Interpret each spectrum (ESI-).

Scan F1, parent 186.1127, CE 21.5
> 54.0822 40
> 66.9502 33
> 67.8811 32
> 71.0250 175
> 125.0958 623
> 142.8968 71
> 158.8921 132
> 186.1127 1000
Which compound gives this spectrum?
No annotation. RT = 5.3 min

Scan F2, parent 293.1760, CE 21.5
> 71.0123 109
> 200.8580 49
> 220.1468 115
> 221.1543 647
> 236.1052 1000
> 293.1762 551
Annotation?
The ion is C17H25O4-. Estimated probability 1.00. RT = 5.3 min.
Annotated peaks: 293.1762 C17H25O4- (precursor); 236.1052 C13H16O4-•; 221.1543 C14H21O2- (loss of C3H4O2); 220.1468 C14H20O2-•

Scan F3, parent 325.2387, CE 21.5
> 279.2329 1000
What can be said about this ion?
The ion is C19H33O4-. Estimated probability 1.00. RT = 5.3 min.
Annotated peaks: 279.2329 C18H31O2- (loss of CH2O2)

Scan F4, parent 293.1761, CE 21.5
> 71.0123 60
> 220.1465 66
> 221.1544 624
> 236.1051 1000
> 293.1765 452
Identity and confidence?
Likely formula C17H26O4 ([M-H]-, ion C17H25O4-). Estimated probability 0.98. RT = 5.5 min.
Annotated peaks: 293.1765 C17H25O4- (precursor); 236.1051 C13H16O4-•; 221.1544 C14H21O2- (loss of C3H4O2)
Possible structures for C17H26O4 [M-H]- (probability): CC(C)(C)C1=CC(O)(CCC(=O)O)C=C(C(C)(C)C)C1=O 0.37; CCOC(=O)C1=CC(O)(C(C)(C)C)C(=O)C(C(C)(C)C)=C1 0.04; (3,5-ditert-butyl-4-hydroxyphenyl) 3-hydroxypropanoate, CC(C)(C)c1cc(OC(=O)CCO)cc(C(C)(C)C)c1O 0.04; none of these 0.55

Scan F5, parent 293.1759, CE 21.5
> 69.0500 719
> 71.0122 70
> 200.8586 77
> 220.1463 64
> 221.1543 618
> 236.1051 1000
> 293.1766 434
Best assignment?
The ion is C17H25O4-. Estimated probability 0.99. RT = 5.7 min.
Annotated peaks: 293.1766 C17H25O4- (precursor); 236.1051 C13H16O4-•; 221.1543 C14H21O2- (loss of C3H4O2)

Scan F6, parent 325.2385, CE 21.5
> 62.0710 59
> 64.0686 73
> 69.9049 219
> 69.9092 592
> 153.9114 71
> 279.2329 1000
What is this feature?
The ion is C19H33O4-. Estimated probability 0.95. RT = 5.7 min.
Annotated peaks: 279.2329 C18H31O2- (loss of CH2O2)

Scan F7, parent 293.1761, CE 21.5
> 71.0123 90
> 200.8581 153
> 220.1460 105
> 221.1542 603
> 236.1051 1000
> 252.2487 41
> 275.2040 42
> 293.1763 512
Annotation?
Likely formula C17H26O4 ([M-H]-, ion C17H25O4-). Estimated probability 0.98. RT = 5.9 min.
Annotated peaks: 293.1763 C17H25O4- (precursor); 236.1051 C13H16O4-•; 221.1542 C14H21O2- (loss of C3H4O2); 220.1460 C14H20O2-•
Possible structures for C17H26O4 [M-H]- (probability): CC(C)(C)C1=CC(O)(CCC(=O)O)C=C(C(C)(C)C)C1=O 0.36; CCOC(=O)C1=CC(O)(C(C)(C)C)C(=O)C(C(C)(C)C)=C1 0.04; (3,5-ditert-butyl-4-hydroxyphenyl) 3-hydroxypropanoate, CC(C)(C)c1cc(OC(=O)CCO)cc(C(C)(C)C)c1O 0.04; none of these 0.56

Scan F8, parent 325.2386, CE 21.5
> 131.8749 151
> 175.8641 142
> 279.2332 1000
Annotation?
The ion is C19H33O4-. Likely class: Fatty Acyls. Estimated probability 0.95. RT = 5.9 min.
Annotated peaks: 279.2332 C18H31O2- (loss of CH2O2)

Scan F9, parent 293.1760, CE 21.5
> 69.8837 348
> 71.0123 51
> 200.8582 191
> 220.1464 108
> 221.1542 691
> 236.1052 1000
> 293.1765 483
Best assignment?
Likely formula C17H26O4 ([M-H]-, ion C17H25O4-). Estimated probability 0.96. RT = 6.1 min.
Annotated peaks: 293.1765 C17H25O4- (precursor); 236.1052 C13H16O4-•; 221.1542 C14H21O2- (loss of C3H4O2); 220.1464 C14H20O2-•
Possible structures for C17H26O4 [M-H]- (probability): CC(C)(C)C1=CC(O)(CCC(=O)O)C=C(C(C)(C)C)C1=O 0.36; CCOC(=O)C1=CC(O)(C(C)(C)C)C(=O)C(C(C)(C)C)=C1 0.04; (3,5-ditert-butyl-4-hydroxyphenyl) 3-hydroxypropanoate, CC(C)(C)c1cc(OC(=O)CCO)cc(C(C)(C)C)c1O 0.04; none of these 0.56

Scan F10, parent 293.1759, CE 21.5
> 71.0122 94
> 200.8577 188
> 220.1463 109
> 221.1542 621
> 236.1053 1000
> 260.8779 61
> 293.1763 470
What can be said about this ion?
Likely formula C17H26O4 ([M-H]-, ion C17H25O4-). Estimated probability 0.99. RT = 6.3 min.
Annotated peaks: 293.1763 C17H25O4- (precursor); 236.1053 C13H16O4-•; 221.1542 C14H21O2- (loss of C3H4O2); 220.1463 C14H20O2-•
Possible structures for C17H26O4 [M-H]- (probability): CC(C)(C)C1=CC(O)(CCC(=O)O)C=C(C(C)(C)C)C1=O 0.37; CCOC(=O)C1=CC(O)(C(C)(C)C)C(=O)C(C(C)(C)C)=C1 0.04; (3,5-ditert-butyl-4-hydroxyphenyl) 3-hydroxypropanoate, CC(C)(C)c1cc(OC(=O)CCO)cc(C(C)(C)C)c1O 0.04; none of these 0.55

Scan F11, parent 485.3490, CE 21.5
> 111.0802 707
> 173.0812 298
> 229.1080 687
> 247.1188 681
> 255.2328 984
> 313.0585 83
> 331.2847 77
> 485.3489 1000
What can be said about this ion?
The ion is C27H49O7-. Likely class: Glycerolipids. Estimated probability 0.99. RT = 6.4 min.
Annotated peaks: 485.3489 C27H49O7- (precursor); 331.2847 C19H39O4- (loss of C8H10O3); 255.2328 C16H31O2-; 247.1188 C11H19O6-; 229.1080 C11H17O5-; 173.0812 C8H13O4-

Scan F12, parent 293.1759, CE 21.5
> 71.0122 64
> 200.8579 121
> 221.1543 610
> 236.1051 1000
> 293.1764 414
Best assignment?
The ion is C17H25O4-. Estimated probability 1.00. RT = 6.5 min.
Annotated peaks: 293.1764 C17H25O4- (precursor); 236.1051 C13H16O4-•; 221.1543 C14H21O2- (loss of C3H4O2)

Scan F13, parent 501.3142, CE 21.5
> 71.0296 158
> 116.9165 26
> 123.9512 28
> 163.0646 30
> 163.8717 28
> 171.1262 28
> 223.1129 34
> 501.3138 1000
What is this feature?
No annotation. RT = 6.5 min

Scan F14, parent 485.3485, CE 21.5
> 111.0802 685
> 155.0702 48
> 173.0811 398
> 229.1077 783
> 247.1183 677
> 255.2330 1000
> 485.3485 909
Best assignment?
The ion is C27H49O7-. Likely class: Glycerolipids. Estimated probability 0.99. RT = 6.6 min.
Annotated peaks: 485.3485 C27H49O7- (precursor); 255.2330 C16H31O2-; 247.1183 C11H19O6-; 229.1077 C11H17O5-; 173.0811 C8H13O4-

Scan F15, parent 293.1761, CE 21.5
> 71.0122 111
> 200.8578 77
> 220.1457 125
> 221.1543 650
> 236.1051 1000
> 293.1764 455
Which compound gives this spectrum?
Likely formula C17H26O4 ([M-H]-, ion C17H25O4-). Estimated probability 0.99. RT = 6.7 min.
Annotated peaks: 293.1764 C17H25O4- (precursor); 236.1051 C13H16O4-•; 221.1543 C14H21O2- (loss of C3H4O2)
Possible structures for C17H26O4 [M-H]- (probability): CC(C)(C)C1=CC(O)(CCC(=O)O)C=C(C(C)(C)C)C1=O 0.37; CCOC(=O)C1=CC(O)(C(C)(C)C)C(=O)C(C(C)(C)C)=C1 0.04; (3,5-ditert-butyl-4-hydroxyphenyl) 3-hydroxypropanoate, CC(C)(C)c1cc(OC(=O)CCO)cc(C(C)(C)C)c1O 0.04; none of these 0.55

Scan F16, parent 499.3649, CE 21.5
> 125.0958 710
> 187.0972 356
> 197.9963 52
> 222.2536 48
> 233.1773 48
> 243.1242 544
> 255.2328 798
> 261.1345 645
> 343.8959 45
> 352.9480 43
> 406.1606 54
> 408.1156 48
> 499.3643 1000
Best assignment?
The ion is C28H51O7-. Likely class: Glycerolipids. Estimated probability 1.00. RT = 6.7 min.
Annotated peaks: 499.3643 C28H51O7- (precursor); 261.1345 C12H21O6-; 255.2328 C16H31O2-; 243.1242 C12H19O5-; 187.0972 C9H15O4-

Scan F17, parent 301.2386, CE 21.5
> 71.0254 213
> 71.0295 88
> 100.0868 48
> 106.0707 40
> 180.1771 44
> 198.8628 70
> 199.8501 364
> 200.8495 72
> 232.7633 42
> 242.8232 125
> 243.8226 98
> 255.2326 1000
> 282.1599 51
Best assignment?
The ion is C17H33O4-. Likely class: Fatty Acyls. Estimated probability 1.00. RT = 6.8 min.
Annotated peaks: 255.2326 C16H31O2- (loss of CH2O2)

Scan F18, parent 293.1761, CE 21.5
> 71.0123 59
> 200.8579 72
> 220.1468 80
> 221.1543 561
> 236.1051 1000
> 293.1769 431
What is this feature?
Likely formula C17H26O4 ([M-H]-, ion C17H25O4-). Estimated probability 0.99. RT = 6.8 min.
Annotated peaks: 293.1769 C17H25O4- (precursor); 236.1051 C13H16O4-•; 221.1543 C14H21O2- (loss of C3H4O2)
Possible structures for C17H26O4 [M-H]- (probability): CC(C)(C)C1=CC(O)(CCC(=O)O)C=C(C(C)(C)C)C1=O 0.37; CCOC(=O)C1=CC(O)(C(C)(C)C)C(=O)C(C(C)(C)C)=C1 0.04; (3,5-ditert-butyl-4-hydroxyphenyl) 3-hydroxypropanoate, CC(C)(C)c1cc(OC(=O)CCO)cc(C(C)(C)C)c1O 0.04; none of these 0.55

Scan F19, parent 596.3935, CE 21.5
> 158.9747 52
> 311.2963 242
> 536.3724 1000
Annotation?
lysophosphatidylcholine; LPC 20:0; C28H58NO7P; [M+HCOO]-. Branching and the place of the chain on the backbone are not determined. RT = 6.9 min.
Annotated peaks: 536.3724 C27H55NO7P- (loss of C2H4O2); 311.2963 C20H39O2-

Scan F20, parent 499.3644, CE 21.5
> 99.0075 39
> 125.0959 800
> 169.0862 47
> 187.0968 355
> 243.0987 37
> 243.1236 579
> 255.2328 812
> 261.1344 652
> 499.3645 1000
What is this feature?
The ion is C28H51O7-. Likely class: Glycerolipids. Estimated probability 1.00. RT = 6.9 min.
Annotated peaks: 499.3645 C28H51O7- (precursor); 261.1344 C12H21O6-; 255.2328 C16H31O2-; 243.1236 C12H19O5-; 187.0968 C9H15O4-; 169.0862 C9H13O3-

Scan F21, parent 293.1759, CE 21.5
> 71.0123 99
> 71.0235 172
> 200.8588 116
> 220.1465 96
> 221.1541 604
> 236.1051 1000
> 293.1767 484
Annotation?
Likely formula C17H26O4 ([M-H]-, ion C17H25O4-). Estimated probability 0.97. RT = 7.0 min.
Annotated peaks: 293.1767 C17H25O4- (precursor); 236.1051 C13H16O4-•; 221.1541 C14H21O2- (loss of C3H4O2)
Possible structures for C17H26O4 [M-H]- (probability): CC(C)(C)C1=CC(O)(CCC(=O)O)C=C(C(C)(C)C)C1=O 0.36; CCOC(=O)C1=CC(O)(C(C)(C)C)C(=O)C(C(C)(C)C)=C1 0.04; (3,5-ditert-butyl-4-hydroxyphenyl) 3-hydroxypropanoate, CC(C)(C)c1cc(OC(=O)CCO)cc(C(C)(C)C)c1O 0.04; none of these 0.56

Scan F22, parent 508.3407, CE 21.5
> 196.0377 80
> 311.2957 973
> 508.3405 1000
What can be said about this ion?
Fragments are those of a lysophosphatidylethanolamine. Mass fits LPE 20:0, C25H52NO7P, as [M-H]-. Branching and the place of the chain on the backbone are not determined. RT = 7.1 min.
Annotated peaks: 508.3405 C25H51NO7P- (precursor); 311.2957 C20H39O2- (loss of C5H12NO5P); 196.0377 C5H11NO5P-

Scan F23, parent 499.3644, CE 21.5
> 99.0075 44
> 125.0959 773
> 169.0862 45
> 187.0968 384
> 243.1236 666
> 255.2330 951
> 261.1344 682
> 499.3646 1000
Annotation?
The ion is C28H51O7-. Likely class: Glycerolipids. Estimated probability 1.00. RT = 7.1 min.
Annotated peaks: 499.3646 C28H51O7- (precursor); 261.1344 C12H21O6-; 255.2330 C16H31O2-; 243.1236 C12H19O5-; 187.0968 C9H15O4-; 169.0862 C9H13O3-

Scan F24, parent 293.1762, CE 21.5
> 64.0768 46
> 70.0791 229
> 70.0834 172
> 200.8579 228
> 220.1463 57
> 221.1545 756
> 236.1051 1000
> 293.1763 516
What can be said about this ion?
The ion is C17H25O4-. Estimated probability 0.99. RT = 7.2 min.
Annotated peaks: 293.1763 C17H25O4- (precursor); 236.1051 C13H16O4-•; 221.1545 C14H21O2- (loss of C3H4O2)

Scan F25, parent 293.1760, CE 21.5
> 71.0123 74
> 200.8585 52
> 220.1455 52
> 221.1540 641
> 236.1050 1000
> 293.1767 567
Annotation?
Likely formula C17H26O4 ([M-H]-, ion C17H25O4-). Estimated probability 0.99. RT = 7.4 min.
Annotated peaks: 293.1767 C17H25O4- (precursor); 236.1050 C13H16O4-•; 221.1540 C14H21O2- (loss of C3H4O2)
Possible structures for C17H26O4 [M-H]- (probability): CC(C)(C)C1=CC(O)(CCC(=O)O)C=C(C(C)(C)C)C1=O 0.37; CCOC(=O)C1=CC(O)(C(C)(C)C)C(=O)C(C(C)(C)C)=C1 0.04; (3,5-ditert-butyl-4-hydroxyphenyl) 3-hydroxypropanoate, CC(C)(C)c1cc(OC(=O)CCO)cc(C(C)(C)C)c1O 0.04; none of these 0.55

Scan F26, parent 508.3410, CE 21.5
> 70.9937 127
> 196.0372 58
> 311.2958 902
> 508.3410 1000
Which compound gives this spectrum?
Fragments are those of a lysophosphatidylethanolamine. Mass fits LPE 20:0, C25H52NO7P, as [M-H]-. Branching and the place of the chain on the backbone are not determined. RT = 7.4 min.
Annotated peaks: 508.3410 C25H51NO7P- (precursor); 311.2958 C20H39O2- (loss of C5H12NO5P); 196.0372 C5H11NO5P-

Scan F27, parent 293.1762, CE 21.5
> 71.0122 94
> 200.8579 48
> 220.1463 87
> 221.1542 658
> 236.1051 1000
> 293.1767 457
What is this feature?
The ion is C17H25O4-. Estimated probability 1.00. RT = 7.6 min.
Annotated peaks: 293.1767 C17H25O4- (precursor); 236.1051 C13H16O4-•; 221.1542 C14H21O2- (loss of C3H4O2)

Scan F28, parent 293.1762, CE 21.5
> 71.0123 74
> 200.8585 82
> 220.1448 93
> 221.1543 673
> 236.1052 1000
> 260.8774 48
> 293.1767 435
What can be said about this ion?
Likely formula C17H26O4 ([M-H]-, ion C17H25O4-). Estimated probability 0.99. RT = 7.8 min.
Annotated peaks: 293.1767 C17H25O4- (precursor); 236.1052 C13H16O4-•; 221.1543 C14H21O2- (loss of C3H4O2)
Possible structures for C17H26O4 [M-H]- (probability): CC(C)(C)C1=CC(O)(CCC(=O)O)C=C(C(C)(C)C)C1=O 0.37; CCOC(=O)C1=CC(O)(C(C)(C)C)C(=O)C(C(C)(C)C)=C1 0.04; (3,5-ditert-butyl-4-hydroxyphenyl) 3-hydroxypropanoate, CC(C)(C)c1cc(OC(=O)CCO)cc(C(C)(C)C)c1O 0.04; none of these 0.55

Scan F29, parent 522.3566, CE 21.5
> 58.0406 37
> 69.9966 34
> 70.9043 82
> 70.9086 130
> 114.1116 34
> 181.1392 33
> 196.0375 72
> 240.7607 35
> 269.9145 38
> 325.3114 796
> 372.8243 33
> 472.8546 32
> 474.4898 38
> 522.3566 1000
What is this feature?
[M-H]- of LPE 21:0, C26H54NO7P (rule-based lipid annotation). Branching and the place of the chain on the backbone are not determined. RT = 7.9 min.
Annotated peaks: 522.3566 C26H53NO7P- (precursor); 325.3114 C21H41O2- (loss of C5H12NO5P); 196.0375 C5H11NO5P-

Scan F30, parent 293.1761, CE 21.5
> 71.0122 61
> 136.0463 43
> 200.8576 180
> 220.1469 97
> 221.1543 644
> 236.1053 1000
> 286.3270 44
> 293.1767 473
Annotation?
Likely formula C17H26O4 ([M-H]-, ion C17H25O4-). Estimated probability 0.99. RT = 8.0 min.
Annotated peaks: 293.1767 C17H25O4- (precursor); 236.1053 C13H16O4-•; 221.1543 C14H21O2- (loss of C3H4O2)
Possible structures for C17H26O4 [M-H]- (probability): CC(C)(C)C1=CC(O)(CCC(=O)O)C=C(C(C)(C)C)C1=O 0.37; CCOC(=O)C1=CC(O)(C(C)(C)C)C(=O)C(C(C)(C)C)=C1 0.04; (3,5-ditert-butyl-4-hydroxyphenyl) 3-hydroxypropanoate, CC(C)(C)c1cc(OC(=O)CCO)cc(C(C)(C)C)c1O 0.04; none of these 0.55

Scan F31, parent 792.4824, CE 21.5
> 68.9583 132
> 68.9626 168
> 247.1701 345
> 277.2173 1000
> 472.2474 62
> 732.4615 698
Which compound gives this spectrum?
Lipid: PC 16:4_18:3 (C42H70NO8P, [M+HCOO]-). RT = 8.1 min.
Annotated peaks: 732.4615 C41H67NO8P- (loss of C2H4O2); 472.2474 C23H39NO7P-; 277.2173 C18H29O2-; 247.1701 C16H23O2-

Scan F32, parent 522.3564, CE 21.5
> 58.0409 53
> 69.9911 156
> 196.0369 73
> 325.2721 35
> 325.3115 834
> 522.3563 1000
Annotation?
Lipid: LPE 21:0 (C26H54NO7P, [M-H]-). Branching and the place of the chain on the backbone are not determined. RT = 8.1 min.
Annotated peaks: 522.3563 C26H53NO7P- (precursor); 325.3115 C21H41O2- (loss of C5H12NO5P)

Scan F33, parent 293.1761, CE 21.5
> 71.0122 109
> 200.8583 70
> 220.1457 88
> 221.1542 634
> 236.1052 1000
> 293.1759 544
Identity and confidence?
Likely formula C17H26O4 ([M-H]-, ion C17H25O4-). Estimated probability 0.99. RT = 8.2 min.
Annotated peaks: 293.1759 C17H25O4- (precursor); 236.1052 C13H16O4-•; 221.1542 C14H21O2- (loss of C3H4O2)
Possible structures for C17H26O4 [M-H]- (probability): CC(C)(C)C1=CC(O)(CCC(=O)O)C=C(C(C)(C)C)C1=O 0.37; CCOC(=O)C1=CC(O)(C(C)(C)C)C(=O)C(C(C)(C)C)=C1 0.04; (3,5-ditert-butyl-4-hydroxyphenyl) 3-hydroxypropanoate, CC(C)(C)c1cc(OC(=O)CCO)cc(C(C)(C)C)c1O 0.04; none of these 0.55

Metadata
Organism: Solanum lycopersicum
MS platform: Thermo Q Exactive Plus Orbitrap
Run details: treatment: hypoxia (48 h waterlogging); material: roots; strain: Moneymaker; extract: isopropanol/chloroform/methanol lipid extraction; method: C30 reversed phase, negative mode; chromatography: Reversed phase; Thermo Accucore C30 (150 x 2.1mm,2.6um)
Dataset: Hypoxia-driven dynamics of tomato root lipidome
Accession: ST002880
